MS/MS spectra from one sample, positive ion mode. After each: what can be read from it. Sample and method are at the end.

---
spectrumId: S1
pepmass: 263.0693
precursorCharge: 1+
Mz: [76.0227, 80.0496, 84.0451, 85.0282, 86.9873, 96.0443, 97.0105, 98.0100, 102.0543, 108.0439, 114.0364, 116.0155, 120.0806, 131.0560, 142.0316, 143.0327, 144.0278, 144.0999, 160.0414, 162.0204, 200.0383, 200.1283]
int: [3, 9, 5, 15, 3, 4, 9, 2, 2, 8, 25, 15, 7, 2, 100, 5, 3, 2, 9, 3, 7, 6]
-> Composition C9H15N2O5S+; not identified further. Confidence 0.99. It comes off at 0.4 min.
Peaks: 80.0496: C5H6N+; 84.0451: C4H6NO+; 85.0282: C4H5O2+; 96.0443: C5H6NO+; 97.0105: C5H5S+; 108.0439: C6H6NO+; 114.0364: C5H8NS+; 116.0155: C4H6NOS+; 120.0806: C8H10N+; 142.0316: C6H8NOS+; 160.0414: C6H10NO2S+; 200.0383: C8H10NO3S+ (loss of CH5NO2)
Structure candidates for C9H16N2O6S [M+H-H2O]+, most likely first: O=C(O)CCC(O)NC(CS)C(=O)NCC(=O)O (in silico) (0.16); something else (0.84)

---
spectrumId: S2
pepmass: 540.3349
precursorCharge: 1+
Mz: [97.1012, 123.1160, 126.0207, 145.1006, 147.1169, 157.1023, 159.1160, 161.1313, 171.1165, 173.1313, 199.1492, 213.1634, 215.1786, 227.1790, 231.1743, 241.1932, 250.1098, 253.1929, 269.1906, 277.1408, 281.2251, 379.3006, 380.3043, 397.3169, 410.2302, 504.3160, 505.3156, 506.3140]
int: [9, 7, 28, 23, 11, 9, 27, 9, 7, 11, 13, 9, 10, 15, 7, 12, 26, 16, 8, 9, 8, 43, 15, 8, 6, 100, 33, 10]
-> Composition C29H50NO6S+; not identified further. Confidence 0.99. It comes off at 5.5 min.
Peaks: 97.1012: C7H13+; 123.1160: C9H15+; 126.0207: C2H8NO3S+; 145.1006: C11H13+; 147.1169: C11H15+; 159.1160: C12H15+; 161.1313: C12H17+; 171.1165: C13H15+; 173.1313: C13H17+; 213.1634: C16H21+; 215.1786: C16H23+; 227.1790: C17H23+; 231.1743: C16H23O+; 241.1932: C18H25+; 250.1098: C10H20NO4S+; 253.1929: C19H25+; 269.1906: C19H25O+; 281.2251: C21H29+; 504.3160: C29H46NO4S+ (loss of 2 H2O)
Structure candidates for C29H51NO7S [M+H-H2O]+, most likely first: CC(CCCC(C)C1CCC2C3C(O)CC4CC(O)CCC4(C)C3CC(O)C12C)C(=O)NCCS(=O)(=O)O (0.26); something else (0.74)

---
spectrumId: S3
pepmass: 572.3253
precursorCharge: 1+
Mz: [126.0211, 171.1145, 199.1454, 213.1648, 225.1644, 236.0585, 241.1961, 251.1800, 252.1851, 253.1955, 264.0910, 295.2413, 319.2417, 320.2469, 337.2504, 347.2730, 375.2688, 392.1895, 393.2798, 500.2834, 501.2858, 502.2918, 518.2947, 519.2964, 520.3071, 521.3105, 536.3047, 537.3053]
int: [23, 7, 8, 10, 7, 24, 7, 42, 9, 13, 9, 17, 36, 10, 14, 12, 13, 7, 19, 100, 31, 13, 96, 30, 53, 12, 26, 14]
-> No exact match. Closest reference: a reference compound, CC(CCC(O)C(C)C(=O)NCCS(=O)(=O)O)C1CCC2C3C(O)CC4CC(O)CCC4(C)C3CC(O)C12C ([M+H]+ 574.3408), shifted by -2.0157 (-H2). Likely C29H49NO8S, observed as [M+H]+. Likely change: two fewer hydrogens (one more ring or double bond). The formula is firmer than the structure. It comes off at 5.2 min.
Peaks: 126.0211: C2H8NO3S+; 213.1648: C16H21+; 225.1644: C17H21+; 236.0585: C8H14NO5S+; 241.1961: C18H25+; 251.1800: C19H23+; 253.1955: C19H25+; 264.0910: C10H18NO5S+; 295.2413: C22H31+; 347.2730: C26H35+; 500.2834: C29H42NO4S+ (loss of H8O4); 518.2947: C29H44NO5S+ (loss of 3 H2O); 536.3047: C29H46NO6S+ (loss of 2 H2O)

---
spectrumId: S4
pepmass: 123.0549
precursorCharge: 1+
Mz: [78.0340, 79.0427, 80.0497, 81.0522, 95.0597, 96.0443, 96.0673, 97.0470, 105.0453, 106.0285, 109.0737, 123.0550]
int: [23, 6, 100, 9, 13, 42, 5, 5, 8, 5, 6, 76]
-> Composition C6H7N2O+; not identified further. Likely class: Pyridines and derivatives. Confidence 0.99. It comes off at 0.3 min.
Peaks: 78.0340: C5H4N+ (loss of CH3NO); 80.0497: C5H6N+ (loss of HNCO); 95.0597: C5H7N2+ (loss of CO); 96.0443: C5H6NO+ (loss of HCN); 105.0453: C6H5N2+ (loss of H2O); 106.0285: C6H4NO+ (loss of NH3); 123.0550: C6H7N2O+ precursor

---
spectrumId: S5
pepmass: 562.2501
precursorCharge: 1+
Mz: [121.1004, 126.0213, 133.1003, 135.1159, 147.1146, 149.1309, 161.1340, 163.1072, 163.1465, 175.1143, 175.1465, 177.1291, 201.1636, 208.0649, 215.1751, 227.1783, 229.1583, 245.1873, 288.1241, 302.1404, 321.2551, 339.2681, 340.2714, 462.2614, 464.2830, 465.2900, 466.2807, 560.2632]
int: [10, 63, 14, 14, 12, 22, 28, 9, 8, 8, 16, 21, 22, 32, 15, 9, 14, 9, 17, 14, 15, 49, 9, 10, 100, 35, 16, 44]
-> Level 4: C26H44NO8S2+. It comes off at 4.5 min.
Peaks: 121.1004: C9H13+; 126.0213: C2H8NO3S+; 133.1003: C10H13+; 135.1159: C10H15+; 175.1143: C9H19OS+; 201.1636: C15H21+; 227.1783: C17H23+; 229.1583: C16H21O+; 302.1404: C14H24NO4S+; 321.2551: C24H33+; 339.2681: C24H35O+; 464.2830: C26H42NO4S+ (loss of H2O4S); 465.2900: C26H43NO4S+•

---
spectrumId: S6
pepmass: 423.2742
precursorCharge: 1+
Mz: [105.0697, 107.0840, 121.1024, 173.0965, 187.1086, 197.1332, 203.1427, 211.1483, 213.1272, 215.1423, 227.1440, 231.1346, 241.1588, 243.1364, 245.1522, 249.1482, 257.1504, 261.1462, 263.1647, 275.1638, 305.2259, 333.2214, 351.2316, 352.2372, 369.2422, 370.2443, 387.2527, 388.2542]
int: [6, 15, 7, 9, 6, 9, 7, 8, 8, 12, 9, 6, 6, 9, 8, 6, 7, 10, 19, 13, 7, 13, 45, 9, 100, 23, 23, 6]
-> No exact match. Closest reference: 3alpha,6beta,7beta,12alpha-Tetrahydroxy-5beta-cholan-24-oic Acid, CC(CCC(=O)O)C1CCC2C3C(O)C(O)C4CC(O)CCC4(C)C3CC(O)C12C ([M+H-H2O]+ 407.2792), shifted by +15.9949 (+O). That gives C24H39O6+. The link is tentative. It comes off at 4.4 min.
Peaks: 105.0697: C8H9+; 173.0965: C12H13O+; 197.1332: C15H17+; 203.1427: C14H19O+; 211.1483: C16H19+; 213.1272: C15H17O+; 215.1423: C15H19O+; 227.1440: C16H19O+; 245.1522: C16H21O2+; 261.1462: C16H21O3+; 275.1638: C17H23O3+; 333.2214: C24H29O+ (loss of H10O5); 351.2316: C24H31O2+ (loss of H8O4); 369.2422: C24H33O3+ (loss of 3 H2O); 387.2527: C24H35O4+ (loss of 2 H2O)

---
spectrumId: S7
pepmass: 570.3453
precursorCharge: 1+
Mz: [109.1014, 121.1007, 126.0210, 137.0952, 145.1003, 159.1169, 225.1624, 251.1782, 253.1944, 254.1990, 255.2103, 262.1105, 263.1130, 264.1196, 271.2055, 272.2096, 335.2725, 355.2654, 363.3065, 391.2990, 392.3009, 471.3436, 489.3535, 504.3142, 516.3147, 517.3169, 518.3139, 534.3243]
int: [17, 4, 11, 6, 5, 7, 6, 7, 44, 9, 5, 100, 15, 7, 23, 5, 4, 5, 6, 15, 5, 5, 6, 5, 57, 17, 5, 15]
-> Likely formula C30H51NO7S ([M+H]+, ion C30H52NO7S+). Confidence 0.76. It comes off at 5.5 min.
Peaks: 109.1014: C8H13+; 121.1007: C9H13+; 126.0210: C2H8NO3S+; 137.0952: C9H13O+; 145.1003: C11H13+; 159.1169: C12H15+; 225.1624: C17H21+; 251.1782: C19H23+; 253.1944: C19H25+; 255.2103: C19H27+; 262.1105: C11H20NO4S+; 271.2055: C19H27O+; 355.2654: C21H39O2S+; 363.3065: C24H43S+; 391.2990: C28H39O+; 471.3436: C30H47O4+ (loss of H5NO3S); 489.3535: C30H49O5+ (loss of H3NO2S); 504.3142: C29H46NO4S+ (loss of CH6O3); 516.3147: C30H46NO4S+ (loss of 3 H2O); 518.3139: C26H48NO7S+ (loss of C4H4); 534.3243: C30H48NO5S+ (loss of 2 H2O)

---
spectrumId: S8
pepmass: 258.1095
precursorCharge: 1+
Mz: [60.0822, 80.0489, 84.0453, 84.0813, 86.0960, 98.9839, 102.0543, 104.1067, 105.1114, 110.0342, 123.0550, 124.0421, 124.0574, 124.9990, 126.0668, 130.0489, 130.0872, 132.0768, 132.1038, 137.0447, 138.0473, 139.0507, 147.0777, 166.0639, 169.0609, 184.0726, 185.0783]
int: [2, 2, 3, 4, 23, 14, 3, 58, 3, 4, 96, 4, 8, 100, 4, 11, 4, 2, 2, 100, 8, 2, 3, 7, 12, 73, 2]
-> Composition C8H21NO6P+; not identified further. Likely class: Glycerophospholipids. Confidence 0.99. It comes off at 0.3 min.
Peaks: 86.0960: C5H12N+; 98.9839: H4O4P+; 104.1067: C5H14NO+; 124.9990: C2H6O4P+; 130.0489: C5H8NO3+; 169.0609: C5H14O4P+ (loss of C3H7NO2); 184.0726: C5H15NO4P+ (loss of C3H6O2)

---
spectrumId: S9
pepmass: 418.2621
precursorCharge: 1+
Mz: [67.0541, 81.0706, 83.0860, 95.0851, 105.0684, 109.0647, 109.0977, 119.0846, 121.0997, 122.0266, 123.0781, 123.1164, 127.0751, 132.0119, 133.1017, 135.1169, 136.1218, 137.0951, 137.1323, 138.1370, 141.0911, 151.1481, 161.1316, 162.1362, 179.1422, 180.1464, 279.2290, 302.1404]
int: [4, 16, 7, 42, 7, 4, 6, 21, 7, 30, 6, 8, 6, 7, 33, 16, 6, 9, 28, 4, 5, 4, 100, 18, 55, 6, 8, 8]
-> Likely formula C21H39NO5S ([M+H]+, ion C21H40NO5S+). Confidence 0.95. It comes off at 5.3 min.
Peaks: 67.0541: C5H7+; 81.0706: C6H9+; 83.0860: C6H11+; 95.0851: C7H11+; 109.0647: C7H9O+; 119.0846: C9H11+; 122.0266: C3H8NO2S+; 123.1164: C9H15+; 127.0751: C7H11O2+; 132.0119: C4H6NO2S+; 133.1017: C10H13+; 135.1169: C10H15+; 137.0951: C9H13O+; 137.1323: C10H17+; 141.0911: C8H13O2+; 151.1481: C11H19+; 161.1316: C12H17+; 179.1422: C12H19O+; 302.1404: C14H24NO4S+

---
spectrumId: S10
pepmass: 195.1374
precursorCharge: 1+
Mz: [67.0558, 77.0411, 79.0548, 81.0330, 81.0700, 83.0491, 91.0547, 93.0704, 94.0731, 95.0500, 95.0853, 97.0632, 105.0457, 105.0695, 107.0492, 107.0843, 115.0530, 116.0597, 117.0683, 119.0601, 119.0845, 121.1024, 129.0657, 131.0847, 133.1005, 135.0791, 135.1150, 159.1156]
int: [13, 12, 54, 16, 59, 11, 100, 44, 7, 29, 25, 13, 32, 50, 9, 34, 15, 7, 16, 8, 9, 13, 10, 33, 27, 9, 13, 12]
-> Composition C12H19O2+; not identified further. Confidence 1.00. It comes off at 5.4 min.
Peaks: 79.0548: C6H7+; 81.0330: C5H5O+; 81.0700: C6H9+; 83.0491: C5H7O+; 91.0547: C7H7+; 93.0704: C7H9+; 95.0500: C6H7O+; 95.0853: C7H11+; 105.0695: C8H9+ (loss of C4H10O2); 107.0843: C8H11+ (loss of C4H8O2); 115.0530: C9H7+ (loss of C3H12O2); 119.0845: C9H11+ (loss of C3H8O2); 131.0847: C10H11+ (loss of C2H8O2); 133.1005: C10H13+ (loss of C2H6O2); 135.0791: C9H11O+ (loss of C3H8O); 159.1156: C12H15+ (loss of 2 H2O)

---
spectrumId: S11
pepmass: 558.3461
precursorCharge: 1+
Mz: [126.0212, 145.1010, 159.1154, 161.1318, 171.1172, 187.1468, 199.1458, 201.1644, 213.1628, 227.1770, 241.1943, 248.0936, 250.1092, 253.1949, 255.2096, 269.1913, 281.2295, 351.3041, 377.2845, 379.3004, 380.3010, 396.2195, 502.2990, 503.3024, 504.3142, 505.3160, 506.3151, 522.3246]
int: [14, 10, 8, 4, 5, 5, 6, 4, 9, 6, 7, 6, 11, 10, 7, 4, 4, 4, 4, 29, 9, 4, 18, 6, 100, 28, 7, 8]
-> Level 3: related to the [M+H]+ ion of a known compound, CC(CCC(O)C(C)C(=O)NCCS(=O)(=O)O)C1CCC2C3C(O)CC4CC(O)CCC4(C)C3CC(O)C12C, with -O (-15.9949 Da). Likely C29H51NO7S, observed as [M+H]+. Probably one oxygen fewer (a deoxy form); the site is not known. The link is tentative. It comes off at 5.5 min.
Peaks: 126.0212: C2H8NO3S+; 145.1010: C11H13+; 159.1154: C12H15+; 161.1318: C12H17+; 171.1172: C13H15+; 187.1468: C14H19+; 201.1644: C15H21+; 213.1628: C16H21+; 241.1943: C18H25+; 248.0936: C10H18NO4S+; 250.1092: C10H20NO4S+; 253.1949: C19H25+; 255.2096: C19H27+; 281.2295: C18H33S+; 351.3041: C26H39+; 504.3142: C29H46NO4S+ (loss of 3 H2O); 506.3151: C25H48NO7S+ (loss of C4H4); 522.3246: C29H48NO5S+ (loss of 2 H2O)

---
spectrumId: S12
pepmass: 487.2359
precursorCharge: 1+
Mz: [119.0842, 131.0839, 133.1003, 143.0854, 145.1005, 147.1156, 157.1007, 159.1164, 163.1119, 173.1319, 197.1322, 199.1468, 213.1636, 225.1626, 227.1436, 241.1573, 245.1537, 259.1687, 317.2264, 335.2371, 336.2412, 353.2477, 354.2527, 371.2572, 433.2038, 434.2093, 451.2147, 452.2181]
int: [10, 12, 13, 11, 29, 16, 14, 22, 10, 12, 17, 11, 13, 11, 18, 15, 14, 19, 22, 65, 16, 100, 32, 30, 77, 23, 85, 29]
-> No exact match. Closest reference: 3alpha,6beta,7beta,12alpha-Tetrahydroxy-5beta-cholan-24-oic Acid, CC(CCC(=O)O)C1CCC2C3C(O)C(O)C4CC(O)CCC4(C)C3CC(O)C12C ([M+H-H2O]+ 407.2792), shifted by +79.9568 (+O3S). That gives C24H39O8S+. The scaffold is a hypothesis. It comes off at 4.2 min.
Peaks: 133.1003: C10H13+; 143.0854: C11H11+; 145.1005: C11H13+; 147.1156: C11H15+; 157.1007: C12H13+; 159.1164: C12H15+; 173.1319: C13H17+; 197.1322: C15H17+; 199.1468: C15H19+; 213.1636: C16H21+; 225.1626: C17H21+; 227.1436: C16H19O+; 241.1573: C17H21O+; 245.1537: C16H21O2+; 259.1687: C17H23O2+; 353.2477: C21H37O2S+; 433.2038: C24H33O5S+ (loss of 3 H2O); 451.2147: C24H35O6S+ (loss of 2 H2O)

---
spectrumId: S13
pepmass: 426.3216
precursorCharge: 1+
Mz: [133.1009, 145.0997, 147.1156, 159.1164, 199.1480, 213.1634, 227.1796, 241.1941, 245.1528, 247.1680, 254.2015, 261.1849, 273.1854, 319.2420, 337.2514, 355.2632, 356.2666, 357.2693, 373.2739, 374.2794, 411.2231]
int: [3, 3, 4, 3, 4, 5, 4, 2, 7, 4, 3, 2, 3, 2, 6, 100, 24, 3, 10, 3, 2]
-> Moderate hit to cholic acid, CC(CCC(=O)O)C1CCC2C3C(O)CC4CC(O)CCC4(C)C3CC(O)C12C; C24H40O5 as [M+NH4]+. The formula is firmer than the structure. It comes off at 5.7 min.
Peaks: 133.1009: C10H13+; 147.1156: C11H15+; 159.1164: C12H15+; 199.1480: C15H19+; 213.1634: C16H21+; 227.1796: C17H23+; 337.2514: C24H33O+ (loss of H11NO4); 355.2632: C24H35O2+ (loss of H9NO3); 373.2739: C24H37O3+ (loss of 2 H2O + NH3)

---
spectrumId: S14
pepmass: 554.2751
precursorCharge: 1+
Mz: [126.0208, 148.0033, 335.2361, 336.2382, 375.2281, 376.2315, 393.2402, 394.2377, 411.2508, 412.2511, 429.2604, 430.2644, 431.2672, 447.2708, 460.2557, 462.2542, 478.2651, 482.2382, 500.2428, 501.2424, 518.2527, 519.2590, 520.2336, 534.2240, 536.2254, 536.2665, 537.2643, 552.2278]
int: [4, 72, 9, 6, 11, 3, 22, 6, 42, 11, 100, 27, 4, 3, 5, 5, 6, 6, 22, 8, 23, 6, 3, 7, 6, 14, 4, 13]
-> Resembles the [M+Na]+ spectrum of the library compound (CC(CCC(=O)NCCS(=O)(=O)O)C1CCC2C3C(O)CC4CC(=O)CCC4(C)C3CC(O)C12C, m/z 536.2652); the precursor differs by +H2O. That gives C26H45NNaO8S+. The formula is firmer than the structure. It comes off at 4.4 min.
Peaks: 126.0208: C2H8NO3S+; 336.2382: C16H34NO6+; 429.2604: C24H38NaO5+; 536.2665: C26H43NNaO7S+ (loss of H2O)

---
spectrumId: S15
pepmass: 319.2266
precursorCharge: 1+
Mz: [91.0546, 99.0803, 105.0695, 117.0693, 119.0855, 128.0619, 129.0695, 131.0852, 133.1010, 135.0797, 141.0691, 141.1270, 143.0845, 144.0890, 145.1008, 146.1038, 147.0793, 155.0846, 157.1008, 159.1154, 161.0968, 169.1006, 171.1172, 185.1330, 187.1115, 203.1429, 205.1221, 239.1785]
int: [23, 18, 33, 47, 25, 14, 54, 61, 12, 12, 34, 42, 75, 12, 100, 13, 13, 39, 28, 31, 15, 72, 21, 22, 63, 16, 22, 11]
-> Composition C20H31O3+; not identified further. Confidence 1.00. It comes off at 5.7 min.
Peaks: 91.0546: C7H7+; 99.0803: C6H11O+; 105.0695: C8H9+; 117.0693: C9H9+; 119.0855: C9H11+; 128.0619: C10H8+•; 129.0695: C10H9+; 131.0852: C10H11+; 133.1010: C10H13+; 135.0797: C9H11O+; 141.0691: C11H9+; 141.1270: C9H17O+; 143.0845: C11H11+; 145.1008: C11H13+; 147.0793: C10H11O+; 155.0846: C12H11+; 157.1008: C12H13+; 159.1154: C12H15+; 161.0968: C11H13O+; 169.1006: C13H13+; 171.1172: C13H15+; 185.1330: C14H17+; 187.1115: C13H15O+; 203.1429: C14H19O+; 205.1221: C13H17O2+; 239.1785: C18H23+ (loss of C2H8O3)

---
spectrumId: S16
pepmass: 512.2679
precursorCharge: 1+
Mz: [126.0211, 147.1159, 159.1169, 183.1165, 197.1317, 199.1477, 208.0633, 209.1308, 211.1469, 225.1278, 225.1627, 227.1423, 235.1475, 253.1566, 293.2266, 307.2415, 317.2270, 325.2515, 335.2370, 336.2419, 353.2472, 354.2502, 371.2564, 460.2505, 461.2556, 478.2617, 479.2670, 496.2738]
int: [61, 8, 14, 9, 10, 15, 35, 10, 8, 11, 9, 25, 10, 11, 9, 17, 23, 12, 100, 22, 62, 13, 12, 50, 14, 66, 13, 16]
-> Level 3: related to the [M+H]+ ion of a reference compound, CC(CCC(=O)NCCS(=O)(=O)O)C1CCC2C3C(O)CC4CC(=O)CCC4(C)C3CC(O)C12C, with -H2 (-2.0157 Da). Likely C26H41NO7S, observed as [M+H]+. Likely change: two fewer hydrogens (one more ring or double bond). The formula is firmer than the structure. It comes off at 4.7 min.
Peaks: 126.0211: C2H8NO3S+; 159.1169: C12H15+; 183.1165: C14H15+; 197.1317: C15H17+; 199.1477: C15H19+; 208.0633: C7H14NO4S+; 209.1308: C16H17+; 211.1469: C16H19+; 225.1278: C16H17O+; 225.1627: C17H21+; 227.1423: C16H19O+; 235.1475: C18H19+; 253.1566: C18H21O+; 293.2266: C22H29+; 335.2370: C24H31O+; 353.2472: C24H33O2+

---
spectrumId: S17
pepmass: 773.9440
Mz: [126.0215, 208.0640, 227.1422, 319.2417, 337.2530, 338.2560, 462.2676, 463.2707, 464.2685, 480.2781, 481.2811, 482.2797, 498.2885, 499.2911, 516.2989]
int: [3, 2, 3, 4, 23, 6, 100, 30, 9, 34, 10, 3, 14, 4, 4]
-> Unassigned. It comes off at 4.8 min.

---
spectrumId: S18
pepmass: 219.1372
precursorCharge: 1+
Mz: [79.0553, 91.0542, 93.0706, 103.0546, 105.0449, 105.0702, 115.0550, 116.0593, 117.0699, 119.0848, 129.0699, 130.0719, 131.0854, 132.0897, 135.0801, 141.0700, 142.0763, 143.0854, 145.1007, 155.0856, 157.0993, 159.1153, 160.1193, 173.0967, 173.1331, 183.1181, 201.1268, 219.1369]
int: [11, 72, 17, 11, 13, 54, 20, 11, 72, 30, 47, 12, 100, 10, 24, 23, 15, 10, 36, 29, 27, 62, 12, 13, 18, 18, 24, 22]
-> Composition C14H19O2+; not identified further. Confidence 1.00. It comes off at 5.6 min.
Peaks: 91.0542: C7H7+; 93.0706: C7H9+; 103.0546: C8H7+; 105.0702: C8H9+; 115.0550: C9H7+; 117.0699: C9H9+; 119.0848: C9H11+; 129.0699: C10H9+ (loss of C4H10O2); 131.0854: C10H11+ (loss of C4H8O2); 135.0801: C9H11O+ (loss of C5H8O); 141.0700: C11H9+ (loss of C3H10O2); 142.0763: C11H10+•; 143.0854: C11H11+ (loss of C3H8O2); 145.1007: C11H13+ (loss of C3H6O2); 155.0856: C12H11+ (loss of C2H8O2); 173.0967: C12H13O+ (loss of C2H6O); 173.1331: C13H17+ (loss of CH2O2); 201.1268: C14H17O+ (loss of H2O); 219.1369: C14H19O2+ precursor

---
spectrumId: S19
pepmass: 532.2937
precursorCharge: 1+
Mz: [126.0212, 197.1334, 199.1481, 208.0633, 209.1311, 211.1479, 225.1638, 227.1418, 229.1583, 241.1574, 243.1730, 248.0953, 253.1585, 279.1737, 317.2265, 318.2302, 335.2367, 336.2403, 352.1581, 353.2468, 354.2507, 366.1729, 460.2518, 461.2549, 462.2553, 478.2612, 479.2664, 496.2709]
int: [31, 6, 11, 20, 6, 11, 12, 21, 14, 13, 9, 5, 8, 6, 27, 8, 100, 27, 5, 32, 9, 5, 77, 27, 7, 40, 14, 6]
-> Likely formula C26H45NO8S ([M+H]+, ion C26H46NO8S+). Confidence 0.97. It comes off at 4.4 min.
Peaks: 126.0212: C2H8NO3S+; 199.1481: C15H19+; 208.0633: C7H14NO4S+; 209.1311: C16H17+; 211.1479: C16H19+; 225.1638: C17H21+; 227.1418: C16H19O+; 229.1583: C16H21O+; 241.1574: C17H21O+; 243.1730: C17H23O+; 248.0953: C10H18NO4S+; 253.1585: C18H21O+; 279.1737: C20H23O+; 317.2265: C24H29+; 335.2367: C24H31O+; 353.2468: C24H33O2+; 460.2518: C26H38NO4S+ (loss of H8O4); 478.2612: C26H40NO5S+ (loss of 3 H2O); 496.2709: C26H42NO6S+ (loss of 2 H2O)
Structure candidates for C26H45NO8S [M+H]+, most likely first: CC(CCC(=O)NCCS(=O)(=O)O)C1CCC2(O)C3C(O)CC4CC(O)CC(O)C4(C)C3CCC12C (0.04); CC(CCC(=O)NCCS(=O)(=O)O)C1CCC2C3C(O)C(O)C4CC(O)CCC4(C)C3CC(O)C12C (in silico) (0.03); CC(CCC(=O)NCCS(=O)(=O)O)C1CCC2C3C(O)CC4CC(O)CC(O)C4(C)C3CC(O)C12C (in silico) (0.03); something else (0.90)

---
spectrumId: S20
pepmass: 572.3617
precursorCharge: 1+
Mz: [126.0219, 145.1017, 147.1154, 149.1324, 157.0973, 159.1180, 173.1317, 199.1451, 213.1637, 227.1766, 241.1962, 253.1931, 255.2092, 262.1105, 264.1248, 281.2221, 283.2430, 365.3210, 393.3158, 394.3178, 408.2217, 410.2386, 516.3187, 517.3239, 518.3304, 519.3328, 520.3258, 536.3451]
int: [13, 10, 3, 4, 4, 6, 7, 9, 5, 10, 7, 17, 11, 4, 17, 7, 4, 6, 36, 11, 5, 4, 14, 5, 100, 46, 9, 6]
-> Likely formula C30H53NO7S ([M+H]+, ion C30H54NO7S+). Confidence 0.85. It comes off at 5.6 min.
Peaks: 126.0219: C2H8NO3S+; 145.1017: C11H13+; 173.1317: C13H17+; 213.1637: C16H21+; 241.1962: C18H25+; 253.1931: C19H25+; 255.2092: C19H27+; 264.1248: C11H22NO4S+; 518.3304: C30H48NO4S+ (loss of 3 H2O); 520.3258: C26H50NO7S+ (loss of C4H4)
Structure candidates for C30H53NO7S [M+H]+, most likely first: CC(CCC(C)C1CCC2C3C(O)CC4CC(O)CCC4(C)C3CC(O)C12C)C(C)C(=O)NCCS(=O)(=O)O (in silico) (0.11); CC(C)C(CCC(C)C1CCC2C3C(O)CC4CC(O)CCC4(C)C3CC(O)C12C)C(=O)NCCS(=O)(=O)O (in silico) (0.03); something else (0.86)

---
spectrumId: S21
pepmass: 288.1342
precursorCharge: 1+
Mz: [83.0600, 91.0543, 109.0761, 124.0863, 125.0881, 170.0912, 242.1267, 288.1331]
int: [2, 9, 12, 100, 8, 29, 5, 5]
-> Composition C15H18N3O3+; not identified further. Likely class: Carboxylic acids and derivatives. Confidence 0.99. It comes off at 1.0 min.
Peaks: 91.0543: C7H7+; 109.0761: C6H9N2+; 124.0863: C6H10N3+; 170.0912: C7H12N3O2+; 242.1267: C14H16N3O+ (loss of CH2O2); 288.1331: C15H18N3O3+ precursor

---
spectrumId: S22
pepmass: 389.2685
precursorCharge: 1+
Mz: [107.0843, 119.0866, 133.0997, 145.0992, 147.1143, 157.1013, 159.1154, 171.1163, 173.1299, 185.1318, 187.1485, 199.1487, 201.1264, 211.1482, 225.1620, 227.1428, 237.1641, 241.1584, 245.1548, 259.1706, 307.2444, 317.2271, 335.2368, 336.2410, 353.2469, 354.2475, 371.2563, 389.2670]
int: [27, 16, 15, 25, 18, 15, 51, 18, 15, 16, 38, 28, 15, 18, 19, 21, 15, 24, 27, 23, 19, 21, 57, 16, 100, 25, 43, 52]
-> Composition C24H37O4+; not identified further. Confidence 1.00. It comes off at 4.9 min.
Peaks: 107.0843: C8H11+; 157.1013: C12H13+; 159.1154: C12H15+; 171.1163: C13H15+; 185.1318: C14H17+; 187.1485: C14H19+; 199.1487: C15H19+; 201.1264: C14H17O+; 211.1482: C16H19+; 225.1620: C17H21+; 227.1428: C16H19O+; 241.1584: C17H21O+; 245.1548: C16H21O2+; 317.2271: C24H29+ (loss of H8O4); 335.2368: C24H31O+ (loss of 3 H2O); 353.2469: C24H33O2+ (loss of 2 H2O); 371.2563: C24H35O3+ (loss of H2O); 389.2670: C24H37O4+ precursor

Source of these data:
Source given for the study: food metagenome
Acquired on: maXis
Run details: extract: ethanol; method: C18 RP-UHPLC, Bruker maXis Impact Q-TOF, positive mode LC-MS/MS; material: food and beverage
Study: Global Foodomics dataset 3500
Tags: food
MassIVE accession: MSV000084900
